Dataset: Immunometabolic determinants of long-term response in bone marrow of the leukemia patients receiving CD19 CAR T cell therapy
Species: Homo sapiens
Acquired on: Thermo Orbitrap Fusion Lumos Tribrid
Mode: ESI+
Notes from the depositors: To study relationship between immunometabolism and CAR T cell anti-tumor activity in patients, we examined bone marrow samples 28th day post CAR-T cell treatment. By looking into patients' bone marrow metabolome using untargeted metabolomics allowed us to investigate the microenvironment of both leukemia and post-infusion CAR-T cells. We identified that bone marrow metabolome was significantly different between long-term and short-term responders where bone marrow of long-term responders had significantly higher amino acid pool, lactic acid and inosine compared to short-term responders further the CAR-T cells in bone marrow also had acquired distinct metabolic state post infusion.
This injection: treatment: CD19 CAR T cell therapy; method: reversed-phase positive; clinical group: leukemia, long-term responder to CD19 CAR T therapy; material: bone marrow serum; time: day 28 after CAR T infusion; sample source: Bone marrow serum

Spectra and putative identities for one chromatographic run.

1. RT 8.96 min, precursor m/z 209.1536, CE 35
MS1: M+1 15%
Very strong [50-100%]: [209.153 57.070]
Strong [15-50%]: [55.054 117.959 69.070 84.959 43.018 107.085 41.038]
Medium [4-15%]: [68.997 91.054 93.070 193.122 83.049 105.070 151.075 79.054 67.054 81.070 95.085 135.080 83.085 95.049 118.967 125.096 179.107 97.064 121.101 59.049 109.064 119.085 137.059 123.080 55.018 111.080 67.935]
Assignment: Composition C13H21O2+; not identified further.
Peak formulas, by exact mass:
41.038 C3H5+ (loss of C10H16O2)
43.018 C2H3O+ (loss of C11H18O)
55.018 C3H3O+ (loss of C10H18O)
55.054 C4H7+ (loss of C9H14O2)
57.070 C4H9+ (loss of C9H12O2)
59.049 C3H7O+ (loss of C10H14O)
67.054 C5H7+ (loss of C8H14O2)
68.997 C3HO2+ (loss of C10H20)
69.070 C5H9+ (loss of C8H12O2)
79.054 C6H7+ (loss of C7H14O2)
81.070 C6H9+ (loss of C7H12O2)
83.049 C5H7O+ (loss of C8H14O)
83.085 C6H11+ (loss of C7H10O2)
91.054 C7H7+ (loss of C6H14O2)
93.070 C7H9+ (loss of C6H12O2)
95.049 C6H7O+ (loss of C7H14O)
95.085 C7H11+ (loss of C6H10O2)
97.064 C6H9O+ (loss of C7H12O)
105.070 C8H9+ (loss of C5H12O2)
107.085 C8H11+ (loss of C5H10O2)
109.064 C7H9O+ (loss of C6H12O)
111.080 C7H11O+ (loss of C6H10O)
119.085 C9H11+ (loss of C4H10O2)
121.101 C9H13+ (loss of C4H8O2)
123.080 C8H11O+ (loss of C5H10O)
125.096 C8H13O+ (loss of C5H8O)
135.080 C9H11O+ (loss of C4H10O)
137.059 C8H9O2+ (loss of C5H12)
151.075 C9H11O2+ (loss of C4H10)
179.107 C11H15O2+ (loss of C2H6)
193.122 C12H17O2+ (loss of CH4)
209.153 precursor

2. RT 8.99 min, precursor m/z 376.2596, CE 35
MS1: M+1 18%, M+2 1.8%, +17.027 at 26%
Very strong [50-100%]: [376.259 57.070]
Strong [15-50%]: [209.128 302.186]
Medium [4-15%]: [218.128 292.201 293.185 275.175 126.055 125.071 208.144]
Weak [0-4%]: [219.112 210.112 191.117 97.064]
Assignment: Composition C21H34N3O3+; not identified further. Likely class: Benzene and substituted derivatives.
Peak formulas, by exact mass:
57.070 C4H9+
125.071 C6H9N2O+
126.055 C6H8NO2+
208.144 C11H18N3O+ (loss of C10H16O2)
209.128 C11H17N2O2+ (loss of C10H17NO)
218.128 C12H16N3O+ (loss of C9H18O2)
219.112 C12H15N2O2+ (loss of C9H19NO)
275.175 C16H23N2O2+ (loss of C5H11NO)
292.201 C16H26N3O2+ (loss of C5H8O)
293.185 C16H25N2O3+ (loss of C5H9N)
302.186 C17H24N3O2+ (loss of C4H10O)
376.259 precursor

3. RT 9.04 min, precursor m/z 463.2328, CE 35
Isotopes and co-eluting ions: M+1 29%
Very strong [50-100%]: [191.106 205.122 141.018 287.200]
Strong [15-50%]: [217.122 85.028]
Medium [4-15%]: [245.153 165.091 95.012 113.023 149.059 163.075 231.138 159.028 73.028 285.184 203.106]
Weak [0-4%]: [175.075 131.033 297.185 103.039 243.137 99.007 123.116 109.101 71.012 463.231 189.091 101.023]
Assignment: Composition C25H35O8+; not identified further.
Peak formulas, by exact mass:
73.028 C3H5O2+
85.028 C4H5O2+
95.012 C5H3O2+
113.023 C5H5O3+
141.018 C6H5O4+
149.059 C9H9O2+
159.028 C6H7O5+
163.075 C10H11O2+
165.091 C10H13O2+
191.106 C12H15O2+
203.106 C13H15O2+
205.122 C13H17O2+
217.122 C14H17O2+
231.138 C15H19O2+
245.153 C16H21O2+
285.184 C19H25O2+ (loss of C6H10O6)
287.200 C19H27O2+ (loss of C6H8O6)
463.231 precursor

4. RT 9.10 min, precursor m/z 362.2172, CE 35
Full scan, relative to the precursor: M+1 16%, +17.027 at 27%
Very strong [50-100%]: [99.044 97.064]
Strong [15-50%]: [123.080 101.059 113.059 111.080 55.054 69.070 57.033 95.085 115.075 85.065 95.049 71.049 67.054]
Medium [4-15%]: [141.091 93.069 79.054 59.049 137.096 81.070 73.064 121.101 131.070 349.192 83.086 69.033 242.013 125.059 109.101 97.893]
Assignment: Composition C17H32NO7+; not identified further.
Peak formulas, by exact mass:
55.054 C4H7+
57.033 C3H5O+
59.049 C3H7O+
67.054 C5H7+
69.033 C4H5O+
69.070 C5H9+
71.049 C4H7O+
73.064 C4H9O+
79.054 C6H7+
81.070 C6H9+
83.086 C6H11+
85.065 C5H9O+
93.069 C7H9+
95.049 C6H7O+
95.085 C7H11+
97.064 C6H9O+
99.044 C5H7O2+
101.059 C5H9O2+
109.101 C8H13+
111.080 C7H11O+
113.059 C6H9O2+
115.075 C6H11O2+
121.101 C9H13+
123.080 C8H11O+
125.059 C7H9O2+
131.070 C6H11O3+
137.096 C9H13O+
141.091 C8H13O2+

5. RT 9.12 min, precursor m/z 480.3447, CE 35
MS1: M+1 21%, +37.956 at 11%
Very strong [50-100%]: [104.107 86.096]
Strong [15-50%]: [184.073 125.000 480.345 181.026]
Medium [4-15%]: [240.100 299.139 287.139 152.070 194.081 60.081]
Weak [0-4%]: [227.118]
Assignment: Likely formula C24H50NO6P ([M+H]+, ion C24H51NO6P+). Likely class: Glycerophospholipids.
Peak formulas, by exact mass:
60.081 C3H10N+
86.096 C5H12N+
104.107 C5H14NO+
125.000 C2H6O4P+
152.070 C8H10NO2+
181.026 C5H10O5P+
184.073 C5H15NO4P+
194.081 C10H12NO3+
240.100 C8H19NO5P+
480.345 precursor

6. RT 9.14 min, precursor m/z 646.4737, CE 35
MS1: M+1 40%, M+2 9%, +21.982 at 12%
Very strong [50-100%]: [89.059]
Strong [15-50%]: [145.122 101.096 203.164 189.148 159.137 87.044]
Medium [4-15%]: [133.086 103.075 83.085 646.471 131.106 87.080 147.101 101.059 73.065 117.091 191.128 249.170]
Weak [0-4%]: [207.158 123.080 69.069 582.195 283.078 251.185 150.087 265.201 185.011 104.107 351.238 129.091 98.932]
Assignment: Likely formula C31H64O12 ([M+NH4]+, ion C31H68NO12+).
Peak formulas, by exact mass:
73.065 C4H9O+
83.085 C6H11+
87.044 C4H7O2+
87.080 C5H11O+
89.059 C4H9O2+
101.059 C5H9O2+
101.096 C6H13O+
103.075 C5H11O2+
117.091 C6H13O2+
131.106 C7H15O2+
133.086 C6H13O3+
145.122 C8H17O2+
147.101 C7H15O3+
159.137 C9H19O2+
189.148 C10H21O3+
191.128 C9H19O4+
203.164 C11H23O3+
646.471 precursor

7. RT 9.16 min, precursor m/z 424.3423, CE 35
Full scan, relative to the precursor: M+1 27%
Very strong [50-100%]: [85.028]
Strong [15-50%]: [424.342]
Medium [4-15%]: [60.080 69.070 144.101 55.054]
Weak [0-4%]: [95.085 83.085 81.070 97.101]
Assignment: Composition C25H46NO4+; not identified further. Likely class: Fatty Acyls.
Peak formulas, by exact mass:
55.054 C4H7+
60.080 C3H10N+
69.070 C5H9+
85.028 C4H5O2+
144.101 C7H14NO2+
424.342 precursor

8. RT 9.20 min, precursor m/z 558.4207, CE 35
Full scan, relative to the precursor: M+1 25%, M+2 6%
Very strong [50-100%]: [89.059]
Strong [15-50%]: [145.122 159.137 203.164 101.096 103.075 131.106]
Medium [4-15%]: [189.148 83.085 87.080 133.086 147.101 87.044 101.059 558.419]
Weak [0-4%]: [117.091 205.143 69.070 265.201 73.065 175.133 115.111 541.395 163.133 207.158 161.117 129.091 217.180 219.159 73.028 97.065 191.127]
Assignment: Likely formula C27H56O10 ([M+NH4]+, ion C27H60NO10+). Likely class: Organooxygen compounds.
Peak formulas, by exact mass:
83.085 C6H11+
87.044 C4H7O2+
87.080 C5H11O+
89.059 C4H9O2+
101.059 C5H9O2+
101.096 C6H13O+
103.075 C5H11O2+
131.106 C7H15O2+
133.086 C6H13O3+
145.122 C8H17O2+
147.101 C7H15O3+
159.137 C9H19O2+
189.148 C10H21O3+
203.164 C11H23O3+
558.419 precursor
Possible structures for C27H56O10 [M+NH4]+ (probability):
10% CCCCCOCCOCCOCCOCCOCCOCCOCCOCCOCCOCCCC
3% CCCCOCCCOCCOCCOCCOCCOCCOCCOCCOCCOCCCC (in silico)
87% not listed

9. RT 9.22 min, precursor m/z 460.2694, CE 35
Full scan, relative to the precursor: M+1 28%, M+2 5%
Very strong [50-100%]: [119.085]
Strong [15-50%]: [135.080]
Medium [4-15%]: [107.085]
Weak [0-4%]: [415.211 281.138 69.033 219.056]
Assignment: Precursor ion composition C26H38NO6+; no structure assigned.
Peak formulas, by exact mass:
107.085 C8H11+
119.085 C9H11+
135.080 C9H11O+

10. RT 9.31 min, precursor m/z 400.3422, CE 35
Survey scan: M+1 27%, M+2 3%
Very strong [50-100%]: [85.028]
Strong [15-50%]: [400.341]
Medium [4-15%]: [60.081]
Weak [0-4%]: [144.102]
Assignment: Composition C23H46NO4+; not identified further. Likely class: Fatty Acyls.
Peak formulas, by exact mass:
60.081 C3H10N+
85.028 C4H5O2+
400.341 precursor

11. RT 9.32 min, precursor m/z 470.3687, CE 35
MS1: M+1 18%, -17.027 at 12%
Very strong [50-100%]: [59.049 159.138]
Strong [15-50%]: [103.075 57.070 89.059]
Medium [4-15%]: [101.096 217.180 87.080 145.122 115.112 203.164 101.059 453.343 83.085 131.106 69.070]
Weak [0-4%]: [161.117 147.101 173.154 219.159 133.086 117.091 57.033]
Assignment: Likely formula C23H48O8 ([M+NH4]+, ion C23H52NO8+). Likely class: Organooxygen compounds.
Peak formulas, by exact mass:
57.070 C4H9+
59.049 C3H7O+
69.070 C5H9+
83.085 C6H11+
87.080 C5H11O+
89.059 C4H9O2+
101.059 C5H9O2+
101.096 C6H13O+
103.075 C5H11O2+
115.112 C7H15O+
131.106 C7H15O2+
145.122 C8H17O2+
159.138 C9H19O2+
203.164 C11H23O3+
217.180 C12H25O3+
Possible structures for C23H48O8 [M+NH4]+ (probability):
8% CCCCOCCCOCCOCCOCCOCCOCCOCCOCCCC (in silico)
4% CCCCCOCCOCCOCCOCCOCCOCCOCCOCCCC
88% not listed

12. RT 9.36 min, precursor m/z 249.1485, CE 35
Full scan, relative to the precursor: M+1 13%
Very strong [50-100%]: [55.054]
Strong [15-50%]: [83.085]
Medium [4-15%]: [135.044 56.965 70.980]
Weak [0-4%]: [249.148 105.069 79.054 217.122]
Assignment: Likely formula C15H20O3 ([M+H]+, ion C15H21O3+). Likely class: Benzene and substituted derivatives.
Peak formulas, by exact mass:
55.054 C4H7+ (loss of C11H14O3)
83.085 C6H11+ (loss of C9H10O3)
135.044 C8H7O2+ (loss of C7H14O)
249.148 precursor
Possible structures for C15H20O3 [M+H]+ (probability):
6% methyl 3-cyclohexyl-4-hydroxy-5-methylbenzoate, COC(=O)c1cc(C)c(O)c(C2CCCCC2)c1
4% methyl 3-cyclohexyl-4-methoxybenzoate, COC(=O)c1ccc(OC)c(C2CCCCC2)c1
90% not listed

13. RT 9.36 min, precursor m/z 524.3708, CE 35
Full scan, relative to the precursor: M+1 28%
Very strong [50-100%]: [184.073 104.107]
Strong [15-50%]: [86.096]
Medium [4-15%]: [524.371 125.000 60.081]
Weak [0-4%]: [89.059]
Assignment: LPC 18:0, C26H54NO7P, [M+H]+; lysophosphatidylcholine by its class-specific fragments.
Peak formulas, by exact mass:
60.081 C3H10N+
86.096 C5H12N+
104.107 C5H14NO+
125.000 C2H6O4P+
184.073 C5H15NO4P+
524.371 precursor

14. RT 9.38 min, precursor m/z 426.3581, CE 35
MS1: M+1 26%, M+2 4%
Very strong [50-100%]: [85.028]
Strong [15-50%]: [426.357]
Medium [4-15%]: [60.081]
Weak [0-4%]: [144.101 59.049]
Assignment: Composition C25H48NO4+; not identified further. Likely class: Fatty Acyls.
Peak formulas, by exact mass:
60.081 C3H10N+
85.028 C4H5O2+
426.357 precursor

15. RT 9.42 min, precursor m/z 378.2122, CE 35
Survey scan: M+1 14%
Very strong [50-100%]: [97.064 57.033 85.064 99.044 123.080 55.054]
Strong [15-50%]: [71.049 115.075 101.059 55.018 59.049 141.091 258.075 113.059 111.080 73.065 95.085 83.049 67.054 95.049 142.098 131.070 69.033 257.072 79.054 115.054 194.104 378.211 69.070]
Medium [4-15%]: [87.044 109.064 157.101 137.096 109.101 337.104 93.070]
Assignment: Composition C17H32NO8+; not identified further.
Peak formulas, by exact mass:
55.018 C3H3O+
55.054 C4H7+
57.033 C3H5O+
59.049 C3H7O+
67.054 C5H7+
69.033 C4H5O+
69.070 C5H9+
71.049 C4H7O+
73.065 C4H9O+
79.054 C6H7+
83.049 C5H7O+
85.064 C5H9O+
87.044 C4H7O2+
93.070 C7H9+
95.049 C6H7O+
95.085 C7H11+
97.064 C6H9O+
99.044 C5H7O2+
101.059 C5H9O2+
109.064 C7H9O+
109.101 C8H13+
111.080 C7H11O+
113.059 C6H9O2+
115.054 C9H7+
115.075 C6H11O2+
123.080 C8H11O+
131.070 C6H11O3+
137.096 C9H13O+
141.091 C8H13O2+
157.101 C12H13+
378.211 precursor
Possible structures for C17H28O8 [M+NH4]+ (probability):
23% C(OCC(COCC1CO1)(COCC1CO1)COCC1CO1)C1CO1
77% not listed

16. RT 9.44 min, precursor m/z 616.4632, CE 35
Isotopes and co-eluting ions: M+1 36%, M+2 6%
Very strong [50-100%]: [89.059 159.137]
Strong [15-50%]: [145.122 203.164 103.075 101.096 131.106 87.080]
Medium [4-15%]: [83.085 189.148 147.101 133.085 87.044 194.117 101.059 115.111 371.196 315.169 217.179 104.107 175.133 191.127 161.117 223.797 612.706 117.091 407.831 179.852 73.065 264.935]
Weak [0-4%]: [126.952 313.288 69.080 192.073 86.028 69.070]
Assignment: Likely formula C30H62O11 ([M+NH4]+, ion C30H66NO11+). Likely class: Organooxygen compounds.
Peak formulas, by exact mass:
73.065 C4H9O+
83.085 C6H11+
87.044 C4H7O2+
87.080 C5H11O+
89.059 C4H9O2+
101.059 C5H9O2+
101.096 C6H13O+
103.075 C5H11O2+
115.111 C7H15O+
117.091 C6H13O2+
131.106 C7H15O2+
133.085 C6H13O3+
145.122 C8H17O2+
147.101 C7H15O3+
159.137 C9H19O2+
161.117 C8H17O3+
175.133 C9H19O3+
189.148 C10H21O3+
191.127 C9H19O4+
194.117 C11H16NO2+
203.164 C11H23O3+
217.179 C12H25O3+

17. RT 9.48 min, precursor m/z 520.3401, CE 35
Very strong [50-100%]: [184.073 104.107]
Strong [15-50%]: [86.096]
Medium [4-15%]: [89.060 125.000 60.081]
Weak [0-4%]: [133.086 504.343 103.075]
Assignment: lysophosphatidylcholine; LPC 18:2; C26H50NO7P; [M+H]+. Double-bond position and branching are not determined.
Peak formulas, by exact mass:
60.081 C3H10N+
86.096 C5H12N+
104.107 C5H14NO+
125.000 C2H6O4P+
184.073 C5H15NO4P+

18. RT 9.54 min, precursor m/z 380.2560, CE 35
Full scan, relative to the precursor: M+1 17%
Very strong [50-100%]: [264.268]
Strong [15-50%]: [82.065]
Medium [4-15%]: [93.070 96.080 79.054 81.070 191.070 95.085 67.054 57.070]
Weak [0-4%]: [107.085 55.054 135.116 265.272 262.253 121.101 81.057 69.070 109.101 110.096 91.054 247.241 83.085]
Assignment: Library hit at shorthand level: SPBP 18:1;O2 | C18H38NO5P | [M+H]+. Class: sphingoid base phosphate.
Peak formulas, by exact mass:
67.054 C5H7+
79.054 C6H7+
81.070 C6H9+
82.065 C5H8N+
93.070 C7H9+
95.085 C7H11+
96.080 C6H10N+
107.085 C8H11+
